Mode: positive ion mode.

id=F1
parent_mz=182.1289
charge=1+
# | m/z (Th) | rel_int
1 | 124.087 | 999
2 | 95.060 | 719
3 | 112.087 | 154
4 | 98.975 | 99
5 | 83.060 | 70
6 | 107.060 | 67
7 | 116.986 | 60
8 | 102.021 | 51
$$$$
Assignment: C9H16N3O+; most likely C9H15N3O as [M+H]+. No structure assigned. It comes off at 3.5 min.
Peaks: m/z 124.087 C6H10N3+ | m/z 112.087 C5H10N3+ | m/z 107.060 C6H7N2+ | m/z 95.060 C5H7N2+ | m/z 83.060 C4H7N2+
Possible structures for C9H15N3O [M+H]+ (probability): CC(=O)CCNCCc1c[nH]cn1 (in silico) 0.21 | something else 0.79

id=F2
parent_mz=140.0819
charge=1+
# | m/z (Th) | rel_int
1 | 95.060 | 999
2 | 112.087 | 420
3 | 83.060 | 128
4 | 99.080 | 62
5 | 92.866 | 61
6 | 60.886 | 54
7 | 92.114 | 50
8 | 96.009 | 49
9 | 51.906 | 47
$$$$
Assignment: C6H10N3O+; most likely C6H9N3O as [M+H]+. No structure assigned. It comes off at 1.0 min.
Peaks: m/z 112.087 C5H10N3+ | m/z 95.060 C5H7N2+ | m/z 83.060 C4H7N2+
Possible structures for C6H9N3O [M+H]+ (probability): N-[2-(1H-imidazol-5-yl)ethyl]formamide, O=CNCCc1cnc[nH]1 0.46 | something else 0.54

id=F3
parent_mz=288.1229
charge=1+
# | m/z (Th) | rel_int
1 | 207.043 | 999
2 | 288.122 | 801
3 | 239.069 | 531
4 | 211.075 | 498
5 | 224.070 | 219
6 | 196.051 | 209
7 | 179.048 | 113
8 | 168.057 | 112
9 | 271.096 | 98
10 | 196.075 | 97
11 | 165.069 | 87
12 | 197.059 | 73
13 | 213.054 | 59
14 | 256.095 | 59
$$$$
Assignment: Ion formula C16H18NO4+; adduct and structure open. It comes off at 1.8 min.
Peaks: m/z 288.122 C16H18NO4+ precursor | m/z 271.096 C16H15O4+ | m/z 239.069 C15H11O3+ | m/z 224.070 C14H10NO2+ | m/z 213.054 C13H9O3+ | m/z 211.075 C14H11O2+ | m/z 197.059 C13H9O2+ | m/z 196.075 C13H10NO+ | m/z 196.051 C13H8O2+• | m/z 179.048 C13H7O+ | m/z 168.057 C12H8O+• | m/z 165.069 C13H9+

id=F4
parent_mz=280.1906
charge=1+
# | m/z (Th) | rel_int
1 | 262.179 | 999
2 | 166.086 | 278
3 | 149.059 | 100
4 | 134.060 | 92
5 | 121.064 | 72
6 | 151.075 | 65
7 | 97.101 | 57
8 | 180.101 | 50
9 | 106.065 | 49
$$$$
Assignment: C16H26NO3+; most likely C16H25NO3 as [M+H]+. No structure assigned. Class: Phenols. It comes off at 1.2 min.
Peaks: m/z 262.179 C16H24NO2+ | m/z 180.101 C10H14NO2+ | m/z 166.086 C9H12NO2+ | m/z 151.075 C9H11O2+ | m/z 149.059 C9H9O2+ | m/z 134.060 C8H8NO+ | m/z 121.064 C8H9O+ | m/z 106.065 C7H8N+ | m/z 97.101 C7H13+
Possible structures for C16H25NO3 [M+H]+ (probability): COc1cc(C(O)CNCC2CCCCC2)ccc1O (in silico) 0.10 | something else 0.90

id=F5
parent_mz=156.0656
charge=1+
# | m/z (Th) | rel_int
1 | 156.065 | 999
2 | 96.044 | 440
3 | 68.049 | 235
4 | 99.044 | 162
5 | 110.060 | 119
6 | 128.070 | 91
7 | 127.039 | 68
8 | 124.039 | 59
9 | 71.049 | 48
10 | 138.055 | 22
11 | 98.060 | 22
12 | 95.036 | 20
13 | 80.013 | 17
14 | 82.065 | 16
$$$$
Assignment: Ion formula C7H10NO3+; adduct and structure open. It comes off at 0.6 min.
Peaks: m/z 156.065 C7H10NO3+ precursor | m/z 138.055 C7H8NO2+ | m/z 128.070 C6H10NO2+ | m/z 127.039 C6H7O3+ | m/z 124.039 C6H6NO2+ | m/z 110.060 C6H8NO+ | m/z 99.044 C5H7O2+ | m/z 98.060 C5H8NO+ | m/z 96.044 C5H6NO+ | m/z 71.049 C4H7O+ | m/z 68.049 C4H6N+

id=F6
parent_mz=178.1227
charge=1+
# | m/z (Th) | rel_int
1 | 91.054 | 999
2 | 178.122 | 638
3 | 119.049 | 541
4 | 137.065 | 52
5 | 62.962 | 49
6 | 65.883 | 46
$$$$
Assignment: Ion formula C11H16NO+; adduct and structure open. It comes off at 1.9 min.
Peaks: m/z 178.122 C11H16NO+ precursor | m/z 119.049 C8H7O+ | m/z 91.054 C7H7+
Possible structures for C11H16NO [M]+ (probability): (2-formylphenyl)methyl-trimethylazanium, C[N+](C)(C)Cc1ccccc1C=O 0.38 | (4-formylphenyl)methyl-trimethylazanium, C[N+](C)(C)Cc1ccc(C=O)cc1 0.25 | trimethyl-(2-oxo-1-phenylethyl)azanium, C[N+](C)(C)C(C=O)c1ccccc1 0.05 | trimethyl(phenacyl)azanium, C[N+](C)(C)CC(=O)c1ccccc1 0.05 | something else 0.27

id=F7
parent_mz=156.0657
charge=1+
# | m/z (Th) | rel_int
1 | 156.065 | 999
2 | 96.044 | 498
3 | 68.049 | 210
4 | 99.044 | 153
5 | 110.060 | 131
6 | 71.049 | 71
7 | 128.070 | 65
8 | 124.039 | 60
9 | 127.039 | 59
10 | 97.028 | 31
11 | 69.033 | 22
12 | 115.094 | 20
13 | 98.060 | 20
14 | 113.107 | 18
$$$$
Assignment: Ion formula C7H10NO3+; adduct and structure open. It comes off at 2.5 min.
Peaks: m/z 156.065 C7H10NO3+ precursor | m/z 128.070 C6H10NO2+ | m/z 127.039 C6H7O3+ | m/z 124.039 C6H6NO2+ | m/z 110.060 C6H8NO+ | m/z 99.044 C5H7O2+ | m/z 98.060 C5H8NO+ | m/z 97.028 C5H5O2+ | m/z 96.044 C5H6NO+ | m/z 71.049 C4H7O+ | m/z 69.033 C4H5O+ | m/z 68.049 C4H6N+

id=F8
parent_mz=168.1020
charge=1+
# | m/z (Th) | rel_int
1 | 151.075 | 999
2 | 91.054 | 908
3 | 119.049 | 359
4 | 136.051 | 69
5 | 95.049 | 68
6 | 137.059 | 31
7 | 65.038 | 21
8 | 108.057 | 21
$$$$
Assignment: Ion formula C9H14NO2+; adduct and structure open. Class: Phenols. It comes off at 2.1 min.
Peaks: m/z 151.075 C9H11O2+ | m/z 119.049 C8H7O+ | m/z 95.049 C6H7O+ | m/z 91.054 C7H7+

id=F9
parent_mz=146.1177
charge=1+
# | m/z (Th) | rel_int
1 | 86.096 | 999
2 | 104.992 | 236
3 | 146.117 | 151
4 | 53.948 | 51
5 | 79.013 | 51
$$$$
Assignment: Ion formula C7H16NO2+; adduct and structure open. Class: Carboxylic acids and derivatives. It comes off at 2.4 min.
Peaks: m/z 146.117 C7H16NO2+ precursor | m/z 86.096 C5H12N+

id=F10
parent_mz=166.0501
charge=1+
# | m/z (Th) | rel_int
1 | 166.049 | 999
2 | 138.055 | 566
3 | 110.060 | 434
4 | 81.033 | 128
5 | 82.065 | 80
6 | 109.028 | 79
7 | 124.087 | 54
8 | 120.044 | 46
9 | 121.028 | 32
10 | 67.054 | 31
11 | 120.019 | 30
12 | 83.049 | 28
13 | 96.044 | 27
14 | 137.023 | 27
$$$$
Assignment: Ion formula C8H8NO3+; adduct and structure open. It comes off at 0.9 min.
Peaks: m/z 166.049 C8H8NO3+ precursor | m/z 138.055 C7H8NO2+ | m/z 137.023 C7H5O3+ | m/z 121.028 C7H5O2+ | m/z 120.044 C7H6NO+ | m/z 110.060 C6H8NO+ | m/z 109.028 C6H5O2+ | m/z 96.044 C5H6NO+ | m/z 83.049 C5H7O+ | m/z 82.065 C5H8N+ | m/z 81.033 C5H5O+ | m/z 67.054 C5H7+

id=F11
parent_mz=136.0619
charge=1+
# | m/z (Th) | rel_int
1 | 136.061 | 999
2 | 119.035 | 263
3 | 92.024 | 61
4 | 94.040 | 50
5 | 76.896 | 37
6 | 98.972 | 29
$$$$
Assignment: Ion formula C5H6N5+; adduct and structure open. It comes off at 3.5 min.
Peaks: m/z 136.061 C5H6N5+ precursor | m/z 119.035 C5H3N4+ | m/z 94.040 C4H4N3+ | m/z 92.024 C4H2N3+

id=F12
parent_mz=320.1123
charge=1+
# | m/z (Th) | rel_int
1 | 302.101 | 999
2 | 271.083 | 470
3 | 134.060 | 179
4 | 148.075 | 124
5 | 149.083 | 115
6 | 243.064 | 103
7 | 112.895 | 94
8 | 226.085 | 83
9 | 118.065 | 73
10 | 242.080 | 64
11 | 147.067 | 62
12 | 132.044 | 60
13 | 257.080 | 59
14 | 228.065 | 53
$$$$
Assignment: Best ion formula, uncertain: C16H18NO6+. It comes off at 1.4 min.
Peaks: m/z 302.101 C16H16NO5+ | m/z 271.083 C15H13NO4+• | m/z 257.080 C15H13O4+ | m/z 243.064 C14H11O4+ | m/z 242.080 C14H12NO3+ | m/z 228.065 C13H10NO3+ | m/z 226.085 C14H12NO2+ | m/z 149.083 C9H11NO+• | m/z 148.075 C9H10NO+ | m/z 134.060 C8H8NO+ | m/z 132.044 C8H6NO+ | m/z 118.065 C8H8N+

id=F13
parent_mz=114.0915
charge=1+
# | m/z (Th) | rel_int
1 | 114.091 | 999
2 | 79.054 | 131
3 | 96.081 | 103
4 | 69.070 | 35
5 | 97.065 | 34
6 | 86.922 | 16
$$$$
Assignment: Ion formula C6H12NO+; adduct and structure open. It comes off at 1.7 min.
Peaks: m/z 114.091 C6H12NO+ precursor | m/z 97.065 C6H9O+ | m/z 96.081 C6H10N+ | m/z 79.054 C6H7+ | m/z 69.070 C5H9+

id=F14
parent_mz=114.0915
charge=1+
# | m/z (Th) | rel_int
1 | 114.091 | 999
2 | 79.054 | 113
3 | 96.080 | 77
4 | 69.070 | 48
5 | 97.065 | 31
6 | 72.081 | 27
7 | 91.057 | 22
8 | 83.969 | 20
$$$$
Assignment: Ion formula C6H12NO+; adduct and structure open. It comes off at 1.2 min.
Peaks: m/z 114.091 C6H12NO+ precursor | m/z 97.065 C6H9O+ | m/z 96.080 C6H10N+ | m/z 79.054 C6H7+ | m/z 72.081 C4H10N+ | m/z 69.070 C5H9+

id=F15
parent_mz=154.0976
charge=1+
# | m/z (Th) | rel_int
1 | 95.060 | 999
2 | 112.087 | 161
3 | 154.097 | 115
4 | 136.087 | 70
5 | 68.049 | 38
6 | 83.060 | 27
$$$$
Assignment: Putatively N-Acetylhistamine (C7H11N3O, [M+H]+): CC(O)=NCCc1cnc[nH]1. Compound class: Organic acids and derivatives / Carboxylic acids and derivatives. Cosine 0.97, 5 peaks. It comes off at 1.0 min.
Peaks: m/z 154.097 C7H12N3O+ precursor | m/z 136.087 C7H10N3+ | m/z 112.087 C5H10N3+ | m/z 95.060 C5H7N2+ | m/z 83.060 C4H7N2+ | m/z 68.049 C4H6N+

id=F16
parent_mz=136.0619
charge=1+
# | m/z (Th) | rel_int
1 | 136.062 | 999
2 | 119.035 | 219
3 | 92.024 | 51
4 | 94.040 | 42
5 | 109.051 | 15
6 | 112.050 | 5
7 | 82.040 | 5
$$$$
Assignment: [M+H]+, C5H5N5, n1c[nH]c2ncnc(N)c12, Adenine [level 2]. Class: Imidazopyrimidines. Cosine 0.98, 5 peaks. It comes off at 0.9 min.
Peaks: m/z 136.062 C5H6N5+ precursor | m/z 119.035 C5H3N4+ | m/z 109.051 C4H5N4+ | m/z 94.040 C4H4N3+ | m/z 92.024 C4H2N3+ | m/z 82.040 C3H4N3+

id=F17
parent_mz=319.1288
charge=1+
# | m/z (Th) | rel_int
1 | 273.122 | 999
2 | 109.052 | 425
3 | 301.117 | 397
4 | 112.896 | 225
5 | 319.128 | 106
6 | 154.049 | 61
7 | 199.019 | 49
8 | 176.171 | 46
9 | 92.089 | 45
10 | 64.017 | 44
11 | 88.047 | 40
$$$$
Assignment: Best ion formula, uncertain: C16H19N2O5+. It comes off at 1.8 min.
Peaks: m/z 319.128 C16H19N2O5+ precursor | m/z 301.117 C16H17N2O4+ | m/z 273.122 C15H17N2O3+ | m/z 154.049 C7H8NO3+ | m/z 109.052 C6H7NO+•
Possible structures for C16H18N2O5 [M+H]+ (probability): CCC1(c2ccccc2)C(=O)NC(=O)N(CCCC(=O)O)C1=O 0.27 | COc1ccc(C=C2NC(=O)N(CCCCC(=O)O)C2=O)cc1 0.05 | something else 0.68

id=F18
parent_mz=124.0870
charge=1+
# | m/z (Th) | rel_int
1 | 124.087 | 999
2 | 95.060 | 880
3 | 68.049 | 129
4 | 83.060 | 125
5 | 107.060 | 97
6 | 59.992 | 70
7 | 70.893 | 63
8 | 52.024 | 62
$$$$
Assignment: Ion formula C6H10N3+; adduct and structure open. It comes off at 1.2 min.
Peaks: m/z 124.087 C6H10N3+ precursor | m/z 107.060 C6H7N2+ | m/z 95.060 C5H7N2+ | m/z 83.060 C4H7N2+ | m/z 68.049 C4H6N+

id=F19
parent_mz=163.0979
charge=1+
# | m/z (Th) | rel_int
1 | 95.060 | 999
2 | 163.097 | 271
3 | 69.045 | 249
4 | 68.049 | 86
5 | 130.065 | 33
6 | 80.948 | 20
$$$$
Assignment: Ion formula C8H11N4+; adduct and structure open. It comes off at 1.1 min.
Peaks: m/z 163.097 C8H11N4+ precursor | m/z 95.060 C5H7N2+ | m/z 69.045 C3H5N2+ | m/z 68.049 C4H6N+

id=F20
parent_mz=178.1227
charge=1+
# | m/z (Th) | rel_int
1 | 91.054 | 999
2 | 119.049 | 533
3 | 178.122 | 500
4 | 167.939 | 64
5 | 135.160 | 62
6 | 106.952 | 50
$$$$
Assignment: Ion formula C11H16NO+; adduct and structure open. It comes off at 0.7 min.
Peaks: m/z 178.122 C11H16NO+ precursor | m/z 119.049 C8H7O+ | m/z 91.054 C7H7+

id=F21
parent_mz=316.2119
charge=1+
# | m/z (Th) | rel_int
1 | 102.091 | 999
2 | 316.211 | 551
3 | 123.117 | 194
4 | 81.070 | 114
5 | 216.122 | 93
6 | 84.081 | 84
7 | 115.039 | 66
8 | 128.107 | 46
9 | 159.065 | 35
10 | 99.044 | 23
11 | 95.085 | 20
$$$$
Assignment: C16H30NO5+; most likely C16H29NO5 as [M+H]+. No structure assigned. Class: Fatty Acyls. It comes off at 0.6 min.
Peaks: m/z 316.211 C16H30NO5+ precursor | m/z 216.122 C10H18NO4+ | m/z 128.107 C7H14NO+ | m/z 123.117 C9H15+ | m/z 115.039 C5H7O3+ | m/z 102.091 C5H12NO+ | m/z 84.081 C5H10N+ | m/z 81.070 C6H9+
Possible structures for C16H29NO5 [M+H]+ (probability): COC(=O)CCC(=O)OCCN1C(C)(C)CC(O)CC1(C)C 0.11 | CC1(C)CC(OC(=O)CCCC(=O)O)CC(C)(C)N1CCO (in silico) 0.03 | COC(=O)CCC(=O)OC1CC(C)(C)N(CCO)C(C)(C)C1 (in silico) 0.03 | something else 0.83

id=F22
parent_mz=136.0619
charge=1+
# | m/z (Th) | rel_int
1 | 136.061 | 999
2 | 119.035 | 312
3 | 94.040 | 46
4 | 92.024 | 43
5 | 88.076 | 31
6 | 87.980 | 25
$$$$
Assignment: Ion formula C5H6N5+; adduct and structure open. It comes off at 2.7 min.
Peaks: m/z 136.061 C5H6N5+ precursor | m/z 119.035 C5H3N4+ | m/z 94.040 C4H4N3+ | m/z 92.024 C4H2N3+

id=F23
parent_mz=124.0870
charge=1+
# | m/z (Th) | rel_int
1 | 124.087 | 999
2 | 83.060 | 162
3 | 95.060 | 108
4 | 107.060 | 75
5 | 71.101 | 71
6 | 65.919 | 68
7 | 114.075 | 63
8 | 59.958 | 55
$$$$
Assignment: Ion formula C6H10N3+; adduct and structure open. Possibly formed in the source. It comes off at 3.5 min.
Peaks: m/z 124.087 C6H10N3+ precursor | m/z 107.060 C6H7N2+ | m/z 95.060 C5H7N2+ | m/z 83.060 C4H7N2+

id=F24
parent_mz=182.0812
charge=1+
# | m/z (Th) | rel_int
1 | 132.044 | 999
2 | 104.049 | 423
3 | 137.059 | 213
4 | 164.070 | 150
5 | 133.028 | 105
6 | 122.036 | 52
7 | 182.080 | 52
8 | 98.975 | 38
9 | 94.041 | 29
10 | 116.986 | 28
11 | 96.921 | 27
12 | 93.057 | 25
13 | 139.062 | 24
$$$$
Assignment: C9H12NO3+; most likely C9H11NO3 as [M+H]+. No structure assigned. It comes off at 2.5 min.
Peaks: m/z 182.080 C9H12NO3+ precursor | m/z 164.070 C9H10NO2+ | m/z 137.059 C8H9O2+ | m/z 133.028 C8H5O2+ | m/z 132.044 C8H6NO+ | m/z 104.049 C7H6N+
Possible structures for C9H11NO3 [M+H]+ (probability): 2-amino-1-(4-hydroxy-3-methoxyphenyl)ethanone, COc1cc(C(=O)CN)ccc1O 0.27 | COC1C=CC(=CC#N)C(O)C1O 0.03 | something else 0.70

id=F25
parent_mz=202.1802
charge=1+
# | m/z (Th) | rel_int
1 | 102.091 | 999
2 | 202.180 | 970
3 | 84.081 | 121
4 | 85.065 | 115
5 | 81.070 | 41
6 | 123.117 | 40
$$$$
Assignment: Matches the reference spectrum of 4-Hydroxy-1-(2-hydroxyethyl)-2,2,6,6-tetramethylpiperidine. Formula C11H23NO2, ion [M+H]+, structure CC1(C)CC(O)CC(C)(C)N1CCO. It comes off at 1.4 min.
Peaks: m/z 202.180 C11H24NO2+ precursor | m/z 123.117 C9H15+ | m/z 102.091 C5H12NO+ | m/z 85.065 C5H9O+ | m/z 84.081 C5H10N+ tetrahydropyridinium (piperidine type) | m/z 81.070 C6H9+

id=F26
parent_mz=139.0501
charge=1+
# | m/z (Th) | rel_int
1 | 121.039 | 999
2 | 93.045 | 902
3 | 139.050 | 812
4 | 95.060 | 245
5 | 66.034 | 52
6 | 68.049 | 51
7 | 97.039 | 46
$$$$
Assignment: Level 2: Urocanic acid | C6H6N2O2 | [M+H]+ | O=C(O)C=Cc1c[nH]cn1. (Organoheterocyclic compounds / Azoles). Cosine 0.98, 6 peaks. It comes off at 1.4 min.
Peaks: m/z 139.050 C6H7N2O2+ precursor | m/z 121.039 C6H5N2O+ | m/z 97.039 C4H5N2O+ | m/z 95.060 C5H7N2+ | m/z 93.045 C5H5N2+ | m/z 68.049 C4H6N+ | m/z 66.034 C4H4N+

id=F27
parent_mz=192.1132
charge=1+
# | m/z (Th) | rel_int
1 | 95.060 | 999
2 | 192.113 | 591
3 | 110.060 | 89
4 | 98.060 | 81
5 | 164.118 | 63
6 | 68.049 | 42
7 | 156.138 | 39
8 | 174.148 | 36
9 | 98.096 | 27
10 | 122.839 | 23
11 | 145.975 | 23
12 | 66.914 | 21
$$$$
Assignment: C10H14N3O+; most likely C10H13N3O as [M+H]+. No structure assigned. It comes off at 0.8 min.
Peaks: m/z 192.113 C10H14N3O+ precursor | m/z 164.118 C9H14N3+ | m/z 110.060 C6H8NO+ | m/z 98.060 C5H8NO+ | m/z 95.060 C5H7N2+ | m/z 68.049 C4H6N+

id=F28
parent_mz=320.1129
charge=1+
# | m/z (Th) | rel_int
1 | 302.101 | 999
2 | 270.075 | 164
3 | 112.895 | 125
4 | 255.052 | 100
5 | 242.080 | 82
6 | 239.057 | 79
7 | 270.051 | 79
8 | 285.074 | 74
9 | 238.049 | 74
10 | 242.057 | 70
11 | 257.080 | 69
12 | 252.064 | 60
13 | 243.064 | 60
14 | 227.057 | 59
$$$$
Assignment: C16H18NO6+; most likely C16H17NO6 as [M+H]+. No structure assigned. It comes off at 1.8 min.
Peaks: m/z 302.101 C16H16NO5+ | m/z 270.075 C15H12NO4+ | m/z 257.080 C15H13O4+ | m/z 243.064 C14H11O4+ | m/z 238.049 C14H8NO3+

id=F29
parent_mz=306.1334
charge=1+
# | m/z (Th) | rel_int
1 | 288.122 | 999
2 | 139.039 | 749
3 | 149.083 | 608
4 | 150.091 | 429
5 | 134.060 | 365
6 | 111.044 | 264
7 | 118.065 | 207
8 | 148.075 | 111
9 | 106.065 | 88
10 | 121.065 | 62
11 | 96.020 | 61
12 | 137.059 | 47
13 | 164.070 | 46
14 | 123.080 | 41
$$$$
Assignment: C16H20NO5+; most likely C16H19NO5 as [M+H]+. No structure assigned. Class: Benzene and substituted derivatives. It comes off at 1.5 min.
Peaks: m/z 288.122 C16H18NO4+ | m/z 164.070 C9H10NO2+ | m/z 150.091 C9H12NO+ | m/z 149.083 C9H11NO+• | m/z 148.075 C9H10NO+ | m/z 139.039 C7H7O3+ | m/z 137.059 C8H9O2+ | m/z 134.060 C8H8NO+ | m/z 123.080 C8H11O+ | m/z 121.065 C8H9O+ | m/z 118.065 C8H8N+ | m/z 111.044 C6H7O2+ | m/z 106.065 C7H8N+

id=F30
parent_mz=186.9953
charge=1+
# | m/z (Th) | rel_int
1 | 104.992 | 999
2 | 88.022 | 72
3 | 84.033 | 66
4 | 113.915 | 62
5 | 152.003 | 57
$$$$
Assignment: Not annotated. It comes off at 4.6 min.

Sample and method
Acquired on: Thermo Fusion
Method: positive ion mode
Run type: standard
Material: metabolite standards
Study: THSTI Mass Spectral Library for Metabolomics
Tags: metabolomics, standards
Repository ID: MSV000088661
